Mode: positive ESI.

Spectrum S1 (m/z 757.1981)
{119.049, 105} = C8H7O+
{147.044, 942} = C9H7O2+
{163.039, 1000} = C9H7O3+
{283.060, 330} = C16H11O5+
{299.055, 410} = C16H11O6+
{313.070, 572} = C17H13O6+
{329.066, 743} = C17H13O7+
{337.071, 263} = C19H13O6+
{353.066, 332} = C19H13O7+
{367.081, 128} = C20H15O7+
{379.081, 109} = C21H15O7+
{383.077, 141} = C20H15O8+
{395.077, 116} = C21H15O8+
{413.087, 110} = C21H17O9+
{415.103, 140} = C21H19O9+
{431.097, 165} = C21H19O10+
{433.113, 126} = C21H21O10+
{449.108, 148} = C21H21O11+
Interpretation: C36H37O18+; most likely C36H36O18 as [M+H]+. No structure assigned. Likely class: Flavonoids. RT = 2.5 min

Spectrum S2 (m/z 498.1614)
{84.081, 235} = C5H10N+
{121.029, 1000} = C7H5O2+
{130.086, 767} = C6H12NO2+
{147.044, 22}
{169.042, 24}
{250.108, 631} = C13H16NO4+
{396.702, 20}
Interpretation: The ion is C22H28NO12+. RT = 2.5 min

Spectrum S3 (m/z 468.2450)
{79.055, 21}
{85.029, 21}
{97.101, 37}
{104.071, 22}
{107.086, 21}
{120.066, 127} = C4H10NO3+
{124.112, 41} = C8H14N+
{125.096, 25}
{184.133, 34}
{198.149, 85} = C11H20NO2+
{256.155, 41} = C13H22NO4+
{274.165, 58} = C13H24NO5+
{288.181, 109} = C14H26NO5+
{306.191, 1000} = C14H28NO6+
Interpretation: The ion is C20H38NO11+. Likely class: Fatty Acyls. RT = 2.6 min

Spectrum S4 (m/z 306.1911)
{79.055, 88} = C6H7+
{80.050, 32} = C5H6N+
{81.070, 30} = C6H9+
{87.044, 25} = C4H7O2+
{93.070, 29} = C7H9+
{97.101, 29} = C7H13+
{107.086, 57} = C8H11+
{109.101, 33} = C8H13+
{120.066, 105} = C4H10NO3+
{124.112, 93} = C8H14N+
{125.097, 32} = C8H13O+
{160.097, 26} = C7H14NO3+
{184.134, 47} = C10H18NO2+
{198.149, 137} = C11H20NO2+
{256.154, 140} = C13H22NO4+ (CH6O2 lost)
{274.165, 100} = C13H24NO5+ (CH4O lost)
{288.182, 206} = C14H26NO5+ (H2O lost)
{306.191, 1000} = precursor
Interpretation: Ion formula probably C14H28NO6+. May be an in-source fragment of S3. RT = 2.6 min

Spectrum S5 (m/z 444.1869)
{85.029, 90} = C4H5O2+
{87.008, 60} = C3H3O3+
{97.029, 29}
{105.018, 212} = C3H5O4+
{109.029, 22}
{127.039, 111} = C6H7O3+
{133.065, 77} = C9H9O+
{145.050, 36}
{161.096, 1000} = C11H13O+
{231.051, 43} = C9H11O7+
{249.060, 39}
Interpretation: C20H30NO10+; most likely C20H26O10 as [M+NH4]+. No structure assigned. RT = 2.7 min

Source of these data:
Organism or sample type: Cucumis melo
Acquired on: Q Exactive
This injection: material: stem 5; treatment: Bacillus FZB42
Study: bacterized plants
Accession: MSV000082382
